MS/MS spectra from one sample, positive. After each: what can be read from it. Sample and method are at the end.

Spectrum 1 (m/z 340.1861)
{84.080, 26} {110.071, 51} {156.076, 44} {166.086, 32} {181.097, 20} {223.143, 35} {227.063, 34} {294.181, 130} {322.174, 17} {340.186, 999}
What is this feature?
Ion C16H26N3O5+, likely [M+H]+ of C16H25N3O5; structure open. Elutes at 8.0 min.
Structure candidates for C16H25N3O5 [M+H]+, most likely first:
  CCC(C)C(NC(=O)C1CCC(=O)N1)C(=O)N1CCCC1C(=O)O (0.08)
  O=C(O)CCCCCCCCC(=O)NC(Cc1cnc[nH]1)C(=O)O (in silico) (0.05)
  none of these (0.87)

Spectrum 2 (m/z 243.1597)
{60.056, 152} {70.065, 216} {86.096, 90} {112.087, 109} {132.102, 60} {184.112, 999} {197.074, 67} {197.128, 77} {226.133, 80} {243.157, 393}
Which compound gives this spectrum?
Composition C14H19N4+; not identified further. Elutes at 8.1 min.

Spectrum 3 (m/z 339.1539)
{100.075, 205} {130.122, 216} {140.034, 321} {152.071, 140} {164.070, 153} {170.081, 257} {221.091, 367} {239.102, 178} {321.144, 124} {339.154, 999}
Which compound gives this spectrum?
Best ion formula, uncertain: C16H23N2O6+. Elutes at 8.1 min.

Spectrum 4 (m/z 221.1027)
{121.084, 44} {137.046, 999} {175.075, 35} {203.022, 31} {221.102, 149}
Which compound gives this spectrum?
Best ion formula, uncertain: C10H13N4O2+. Elutes at 8.1 min.

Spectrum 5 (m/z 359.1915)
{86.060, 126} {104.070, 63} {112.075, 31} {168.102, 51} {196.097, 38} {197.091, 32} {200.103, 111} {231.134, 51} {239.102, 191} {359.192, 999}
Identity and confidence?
C15H27N4O6+ fits the precursor and fragments; [M+H]+ of C15H26N4O6. Structure not assigned. Elutes at 8.1 min.

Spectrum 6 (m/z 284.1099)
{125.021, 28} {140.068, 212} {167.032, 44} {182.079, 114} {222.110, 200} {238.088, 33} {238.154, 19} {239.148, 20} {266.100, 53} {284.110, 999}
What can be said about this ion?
Ion C11H19NNaO6+, likely [M+Na]+ of C11H19NO6; structure open. Elutes at 8.2 min.

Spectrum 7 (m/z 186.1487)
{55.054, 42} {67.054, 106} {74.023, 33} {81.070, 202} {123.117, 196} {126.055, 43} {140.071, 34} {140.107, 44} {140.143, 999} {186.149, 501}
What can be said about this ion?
Composition C10H20NO2+; not identified further. Likely class: Carboxylic acids and derivatives. Elutes at 8.2 min.
Structure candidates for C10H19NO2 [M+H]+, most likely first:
  2-aminodec-4-enoic acid, CCCCCC=CCC(N)C(=O)O (0.15)
  5-pentylpyrrolidine-2-carboxylic acid, CCCCCC1CCC(C(=O)O)N1 (0.09)
  6-butylpiperidine-2-carboxylic acid, CCCCC1CCCC(C(=O)O)N1 (0.04)
  none of these (0.72)

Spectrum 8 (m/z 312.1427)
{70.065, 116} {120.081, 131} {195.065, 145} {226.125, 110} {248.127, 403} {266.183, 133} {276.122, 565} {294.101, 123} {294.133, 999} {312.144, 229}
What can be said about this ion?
Ion C15H22NO6+, likely [M+H]+ of C15H21NO6; structure open. Elutes at 8.2 min.

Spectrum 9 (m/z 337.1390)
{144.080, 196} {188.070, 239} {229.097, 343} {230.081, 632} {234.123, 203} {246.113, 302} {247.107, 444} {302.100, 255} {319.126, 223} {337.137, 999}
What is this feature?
Ion C16H21N2O6+, likely [M+H]+ of C16H20N2O6; structure open. Elutes at 8.2 min.

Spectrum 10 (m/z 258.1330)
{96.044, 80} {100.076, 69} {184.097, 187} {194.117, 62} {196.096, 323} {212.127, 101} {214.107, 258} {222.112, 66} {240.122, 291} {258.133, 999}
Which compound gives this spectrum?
Ion C12H20NO5+, likely [M+H]+ of C12H19NO5; structure open. Elutes at 8.2 min.

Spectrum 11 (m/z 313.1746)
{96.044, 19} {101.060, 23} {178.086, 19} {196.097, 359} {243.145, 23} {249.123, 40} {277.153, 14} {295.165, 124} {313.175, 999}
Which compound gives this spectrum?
Level 4: C15H24N2O5 | [M+H]+. Elutes at 8.3 min.

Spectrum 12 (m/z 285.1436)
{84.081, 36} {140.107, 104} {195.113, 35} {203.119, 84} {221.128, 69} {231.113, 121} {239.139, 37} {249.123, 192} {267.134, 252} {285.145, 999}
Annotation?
Ion C13H21N2O5+, likely [M+H]+ of C13H20N2O5; structure open. Elutes at 8.3 min.

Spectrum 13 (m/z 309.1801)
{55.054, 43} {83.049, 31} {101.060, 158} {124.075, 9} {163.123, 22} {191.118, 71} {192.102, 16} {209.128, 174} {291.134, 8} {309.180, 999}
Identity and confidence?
Composition C16H25N2O4+; not identified further. Elutes at 8.3 min.

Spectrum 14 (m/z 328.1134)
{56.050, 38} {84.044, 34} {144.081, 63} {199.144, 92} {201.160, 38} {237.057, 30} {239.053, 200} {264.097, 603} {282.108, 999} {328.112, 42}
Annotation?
Ion C13H18N3O7+; neutral C13H17N3O7, RDBE 7; structure open. Elutes at 8.3 min.

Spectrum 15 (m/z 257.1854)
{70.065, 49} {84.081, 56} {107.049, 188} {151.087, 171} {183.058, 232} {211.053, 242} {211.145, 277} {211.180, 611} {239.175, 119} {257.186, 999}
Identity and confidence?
Composition C13H25N2O3+; not identified further. Elutes at 8.3 min.

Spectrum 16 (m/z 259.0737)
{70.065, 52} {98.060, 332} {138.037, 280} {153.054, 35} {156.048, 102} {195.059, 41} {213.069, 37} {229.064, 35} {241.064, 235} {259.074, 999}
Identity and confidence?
Composition C10H15N2O4S+; not identified further. Likely class: Carboxylic acids and derivatives. Elutes at 8.4 min.
Structure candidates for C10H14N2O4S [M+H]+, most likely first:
  CC12CCC(=O)N1C(C(=O)NCC(=O)O)CS2 (0.20)
  none of these (0.80)

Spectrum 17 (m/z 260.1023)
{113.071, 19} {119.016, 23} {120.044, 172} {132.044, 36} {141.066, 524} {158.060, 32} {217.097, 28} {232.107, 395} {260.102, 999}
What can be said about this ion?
Best ion formula, uncertain: C13H14N3O3+. Elutes at 8.4 min.

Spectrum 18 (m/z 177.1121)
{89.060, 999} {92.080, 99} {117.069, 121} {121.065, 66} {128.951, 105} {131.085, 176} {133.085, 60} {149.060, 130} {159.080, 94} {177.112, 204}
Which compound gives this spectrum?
Composition C8H17O4+; not identified further. Elutes at 8.4 min.

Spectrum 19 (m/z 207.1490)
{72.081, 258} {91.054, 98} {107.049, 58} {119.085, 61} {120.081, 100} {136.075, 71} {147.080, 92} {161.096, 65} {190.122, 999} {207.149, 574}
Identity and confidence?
Ion C12H19N2O+, likely [M+H]+ of C12H18N2O; structure open. Likely class: Benzene and substituted derivatives. Elutes at 8.5 min.
Structure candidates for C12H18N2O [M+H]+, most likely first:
  N-(4-aminobutyl)-2-phenylacetamide, NCCCCNC(=O)Cc1ccccc1 (in silico) (0.22)
  none of these (0.78)

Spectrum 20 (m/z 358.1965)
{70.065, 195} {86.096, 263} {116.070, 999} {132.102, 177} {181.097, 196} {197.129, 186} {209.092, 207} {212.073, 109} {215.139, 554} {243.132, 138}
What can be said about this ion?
Ion C16H28N3O6+, likely [M+H]+ of C16H27N3O6; structure open. Likely class: Carboxylic acids and derivatives. Elutes at 8.5 min.

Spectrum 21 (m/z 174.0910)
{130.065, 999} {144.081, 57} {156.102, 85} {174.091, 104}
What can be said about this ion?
Composition C11H12NO+; not identified further. Elutes at 8.5 min.

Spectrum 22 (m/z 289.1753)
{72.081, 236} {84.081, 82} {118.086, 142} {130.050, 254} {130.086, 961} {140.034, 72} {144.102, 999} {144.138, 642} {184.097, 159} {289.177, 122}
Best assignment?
Ion C13H25N2O5+, likely [M+H]+ of C13H24N2O5; structure open. Likely class: Carboxylic acids and derivatives. Elutes at 8.5 min.

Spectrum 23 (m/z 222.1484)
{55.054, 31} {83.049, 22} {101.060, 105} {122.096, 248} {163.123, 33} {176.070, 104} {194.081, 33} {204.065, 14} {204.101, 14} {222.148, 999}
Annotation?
Composition C13H20NO2+; not identified further. Elutes at 8.5 min.

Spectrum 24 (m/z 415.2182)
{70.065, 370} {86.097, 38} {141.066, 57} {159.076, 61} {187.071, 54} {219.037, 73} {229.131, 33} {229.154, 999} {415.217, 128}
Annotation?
Ion C18H31N4O7+, likely [M+H]+ of C18H30N4O7; structure open. Elutes at 8.5 min.

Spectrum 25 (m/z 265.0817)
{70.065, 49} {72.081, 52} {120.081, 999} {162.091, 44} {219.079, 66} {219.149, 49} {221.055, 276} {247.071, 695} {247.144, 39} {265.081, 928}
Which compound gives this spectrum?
Ion C12H13N2O5+, likely [M+H]+ of C12H12N2O5; structure open. Elutes at 8.5 min.

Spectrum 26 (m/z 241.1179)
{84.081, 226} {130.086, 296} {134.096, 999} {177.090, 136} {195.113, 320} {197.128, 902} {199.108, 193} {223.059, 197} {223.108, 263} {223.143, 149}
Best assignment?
Ion C11H17N2O4+, likely [M+H]+ of C11H16N2O4; structure open. Likely class: Carboxylic acids and derivatives. Elutes at 8.5 min.

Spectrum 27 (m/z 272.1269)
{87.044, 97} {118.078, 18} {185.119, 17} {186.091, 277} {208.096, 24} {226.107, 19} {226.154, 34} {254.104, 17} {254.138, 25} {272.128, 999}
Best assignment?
Composition C16H18NO3+; not identified further. Elutes at 8.6 min.

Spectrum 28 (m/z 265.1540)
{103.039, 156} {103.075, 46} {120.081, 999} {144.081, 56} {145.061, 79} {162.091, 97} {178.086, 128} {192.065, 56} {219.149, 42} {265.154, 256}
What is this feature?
Composition C14H21N2O3+; not identified further. Likely class: Carboxylic acids and derivatives. Elutes at 8.6 min.

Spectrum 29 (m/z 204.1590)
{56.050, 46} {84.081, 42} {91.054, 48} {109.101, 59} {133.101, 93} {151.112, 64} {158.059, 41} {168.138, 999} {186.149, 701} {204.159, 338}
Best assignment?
Ion C10H22NO3+, likely [M+H]+ of C10H21NO3; structure open. Elutes at 8.6 min.
Structure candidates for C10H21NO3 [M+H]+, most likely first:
  NCC(O)CCCCCCCC(=O)O (in silico) (0.07)
  none of these (0.93)

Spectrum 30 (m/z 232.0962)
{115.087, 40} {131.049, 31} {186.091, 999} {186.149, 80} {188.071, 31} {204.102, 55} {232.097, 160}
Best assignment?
Composition C13H14NO3+; not identified further. Likely class: Carboxylic acids and derivatives. Elutes at 8.6 min.
Structure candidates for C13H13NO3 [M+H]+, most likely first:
  2-(furan-2-ylamino)-3-phenylpropanoic acid, O=C(O)C(Cc1ccccc1)Nc1ccco1 (0.08)
  O=C(O)C(Cc1ccccc1)N1CC=CC1=O (in silico) (0.04)
  none of these (0.88)

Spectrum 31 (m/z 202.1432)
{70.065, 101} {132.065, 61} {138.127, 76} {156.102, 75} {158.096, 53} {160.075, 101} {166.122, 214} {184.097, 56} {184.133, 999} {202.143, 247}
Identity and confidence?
Ion C10H20NO3+, likely [M+H]+ of C10H19NO3; structure open. Elutes at 8.6 min.
Structure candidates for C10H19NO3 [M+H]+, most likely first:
  4-amino-5-oxodecanoic acid, CCCCCC(=O)C(N)CCC(=O)O (0.23)
  8(S)-Amino-2(R)-methyl-7-oxononanoic acid, CC(N)C(=O)CCCCC(C)C(=O)O (0.04)
  none of these (0.73)

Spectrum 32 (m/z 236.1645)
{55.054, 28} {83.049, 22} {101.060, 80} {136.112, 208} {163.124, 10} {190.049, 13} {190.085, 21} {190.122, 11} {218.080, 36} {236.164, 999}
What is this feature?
Composition C14H22NO2+; not identified further. Elutes at 8.7 min.

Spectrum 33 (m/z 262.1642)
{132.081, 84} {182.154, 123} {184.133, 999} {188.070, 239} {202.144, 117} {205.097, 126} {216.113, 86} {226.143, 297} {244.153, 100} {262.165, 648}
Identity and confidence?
Ion C12H24NO5+, likely [M+H]+ of C12H23NO5; structure open. Elutes at 8.7 min.

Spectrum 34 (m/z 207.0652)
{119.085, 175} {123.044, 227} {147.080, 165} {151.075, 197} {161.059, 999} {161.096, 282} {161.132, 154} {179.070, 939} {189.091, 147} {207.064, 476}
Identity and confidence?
Composition C11H11O4+; not identified further. Elutes at 8.7 min.

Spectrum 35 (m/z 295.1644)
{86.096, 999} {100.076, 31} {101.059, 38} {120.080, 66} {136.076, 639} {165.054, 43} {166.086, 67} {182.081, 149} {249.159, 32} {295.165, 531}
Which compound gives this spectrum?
C15H22N2O4, [M+H]+: Ile-Tyr or an isomer (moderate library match). CCC(C)C(N)C(=O)NC(Cc1ccc(O)cc1)C(=O)O. Belongs to Organic acids and derivatives > Carboxylic acids and derivatives. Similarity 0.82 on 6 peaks. Elutes at 8.7 min.

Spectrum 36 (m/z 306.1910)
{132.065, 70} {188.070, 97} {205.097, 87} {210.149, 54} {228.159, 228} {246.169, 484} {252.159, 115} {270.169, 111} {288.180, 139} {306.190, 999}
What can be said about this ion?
Ion C14H28NO6+, likely [M+H]+ of C14H27NO6; structure open. Elutes at 8.8 min.

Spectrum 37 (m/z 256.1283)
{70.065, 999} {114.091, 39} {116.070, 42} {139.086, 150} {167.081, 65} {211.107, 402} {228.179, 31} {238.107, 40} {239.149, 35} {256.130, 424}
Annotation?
Composition C11H18N3O4+; not identified further. Elutes at 8.8 min.

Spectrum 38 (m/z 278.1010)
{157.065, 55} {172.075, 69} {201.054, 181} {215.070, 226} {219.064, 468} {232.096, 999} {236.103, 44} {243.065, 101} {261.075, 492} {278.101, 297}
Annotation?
Best ion formula, uncertain: C14H16NO5+. Elutes at 8.8 min.

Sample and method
Source: Homo sapiens
Preparation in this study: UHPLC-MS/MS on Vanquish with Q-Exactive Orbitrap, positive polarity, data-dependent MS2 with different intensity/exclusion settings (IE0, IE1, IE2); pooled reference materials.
Sample: extract: wet; treatment: vegan diet; material: stool; method: LC-MS/MS positive, data-dependent MS2 setting IE2
Study: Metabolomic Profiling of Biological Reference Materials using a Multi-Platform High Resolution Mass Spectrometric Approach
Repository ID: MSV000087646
